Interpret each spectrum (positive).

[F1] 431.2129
  70.066	240 <C4H8N+>
  72.081	61 <C4H10N+>
  85.028	53 <C4H5O2+>
  86.097	999 <C5H12N+>
  116.071	336 <C5H10NO2+>
  175.072	44 <C6H11N2O4+>
  203.067	54 <C7H11N2O5+>
  229.155	40 <C11H21N2O3+>
Result: Ion C18H31N4O8+, likely [M+H]+ of C18H30N4O8; structure open. Estimated probability 0.94. RT 3.4 min.
Structure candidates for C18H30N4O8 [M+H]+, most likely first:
- CC(C)CC(NC(=O)C(CC(=O)O)NC(=O)C(N)CO)C(=O)N1CCCC1C(=O)O (in silico) 5%
- CC(C)CC(NC(=O)C(CO)NC(=O)C(N)CC(=O)O)C(=O)N1CCCC1C(=O)O (in silico) 4%
- CCC(C)C(NC(=O)C(CO)NC(=O)C(N)CC(=O)O)C(=O)N1CCCC1C(=O)O (in silico) 4%
- CCC(C)C(NC(=O)C(CC(=O)O)NC(=O)C(N)CO)C(=O)N1CCCC1C(=O)O (in silico) 3%
- none of these 84%

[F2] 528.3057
  70.066	999 <C4H8N+>
  86.097	220 <C5H12N+>
  116.070	128 <C5H10NO2+>
  183.149	577 <C10H19N2O+>
  199.108	82 <C9H15N2O3+>
  211.145	293 <C11H19N2O2+>
  215.139	70 <C10H19N2O3+>
  217.119	500 <C9H17N2O4+>
  312.192	242 <C15H26N3O4+>
  318.164	176
Result: Ion C24H42N5O8+, likely [M+H]+ of C24H41N5O8; structure open. Likely class: Polypeptides. Estimated probability 1.00. RT 2.5 min.

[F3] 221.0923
  107.049	67 <C7H7O+ loss of C4H6N2O2>
  130.065	152 <C9H8N+ loss of C2H5NO3>
  132.044	62 <C8H6NO+ loss of C3H7NO2>
  157.076	75 <C10H9N2+ loss of CH2O2 + H2O>
  158.060	287 <C10H8NO+ loss of CH5NO2>
  175.087	999 <C10H11N2O+ loss of CH2O2>
  221.092	289 <C11H13N2O3+ precursor>
Result: Ion C11H13N2O3+, likely [M+H]+ of C11H12N2O3; structure open. Likely class: Indoles and derivatives. Estimated probability 0.97. RT 1.9 min.
Structure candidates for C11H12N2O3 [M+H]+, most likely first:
- Oxindolylalanine, NC(CC1C(=O)Nc2ccccc21)C(=O)O 59%
- O=C(O)C1CC2c3ccccc3NOC2N1 4%
- 2-(3-amino-2-oxo-3,4-dihydro-1H-quinolin-4-yl)acetic acid, NC1C(=O)Nc2ccccc2C1CC(=O)O 4%
- O=C(O)C1CC2(O)c3ccccc3NC2N1 3%
- none of these 30%

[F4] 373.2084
  70.066	488 <C4H8N+>
  86.060	999 <C4H8NO+>
  86.097	439 <C5H12N+>
  143.082	255 <C6H11N2O2+>
  147.076	199 <C5H11N2O3+>
  157.097	595 <C7H13N2O2+>
  171.077	342 <C7H11N2O3+>
  185.092	524 <C8H13N2O3+ loss of C8H16N2O3>
  302.171	761 <C13H24N3O5+ loss of C3H5NO>
  373.209	467 <C16H29N4O6+ precursor>
Result: Ion formula C16H29N4O6+; adduct and structure open. Estimated probability 1.00. RT 2.2 min.

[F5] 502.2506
  70.066	487 <C4H8N+>
  72.081	317 <C4H10N+>
  86.097	48 <C5H12N+>
  143.118	61 <C7H15N2O+>
  187.108	999 <C8H15N2O3+>
  199.072	52 <C8H11N2O4+>
  298.140	60 <C13H20N3O5+>
Result: Ion C21H36N5O9+, likely [M+H]+ of C21H35N5O9; structure open. Estimated probability 0.98. RT 2.4 min.

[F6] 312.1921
  70.066	796 <C4H8N+ pyrrolinium (proline/pyrrolidine immonium)>
  72.081	189 <C4H10N+ valine immonium>
  98.060	52
  116.071	204 <C5H10NO2+ (*N1CCCC1C(=O)O)>
  169.134	423 <C9H17N2O+ (*C1CCCN1C(=O)C(N)C(C)C)>
  197.129	520 <C10H17N2O2+ (*C(=O)C1CCCN1C(=O)C(N)C(C)C)>
  213.124	999 <C10H17N2O3+ (*N1CCCC1C(=O)N1CCCC1C(=O)O)>
  312.191	165 <C15H26N3O4+ precursor>
Result: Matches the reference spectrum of Val-pro-pro. Formula C15H25N3O4, ion [M+H]+, structure CC(C)C(N)C(=O)N1CCCC1C(=O)N1CCCC1C(=O)O. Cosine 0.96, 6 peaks. RT 2.1 min.

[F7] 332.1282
  56.050	172 <C3H6N+>
  70.066	129 <C4H8N+>
  84.045	114 <C4H6NO+>
  86.097	192 <C5H12N+>
  90.055	384 <C3H8NO2+>
  104.053	175 <C4H10NS+>
  167.082	999 <C8H11N2O2+ loss of C5H11NO3S>
  187.144	87 <C9H19N2O2+ loss of C4H3NO3S>
  215.085	155 <C9H15N2O2S+ loss of C4H7NO3>
  243.080	82 <C10H15N2O3S+ loss of C3H7NO2>
Result: Ion formula C13H22N3O5S+; adduct and structure open. Estimated probability 0.95. RT 3.5 min.

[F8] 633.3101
  70.066	46 <C4H8N+>
  72.081	163 <C4H10N+>
  86.097	999 <C5H12N+>
  159.077	106 <C6H11N2O3+>
  187.071	293 <C7H11N2O4+>
  201.123	115 <C9H17N2O3+>
  217.082	87 <C8H13N2O5+>
  229.118	144 <C10H17N2O4+>
  300.156	254 <C13H22N3O5+>
  399.223	51
Result: Ion C26H45N6O12+, likely [M+H]+ of C26H44N6O12; structure open. Likely class: Carboxylic acids and derivatives. Estimated probability 0.98. RT 2.6 min.
Structure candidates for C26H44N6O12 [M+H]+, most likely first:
- CCC(C)C(NC(=O)C(CCC(=O)O)NC(=O)CN)C(=O)NC(C(=O)NC(CCC(=O)O)C(=O)NC(CO)C(=O)O)C(C)C (in silico) 15%
- none of these 85%

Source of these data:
Organism or sample type: Bacteroides thetaiotaomicron
Mass spectrometer: Q Exactive
Sample: time: 72 h; method: C18 reverse phase, positive mode, Q Exactive; strain: VPI-5482; extract: C18 SPE, methanol-water (1:1); medium: PSB; treatment: Mayonnaise extract
Project: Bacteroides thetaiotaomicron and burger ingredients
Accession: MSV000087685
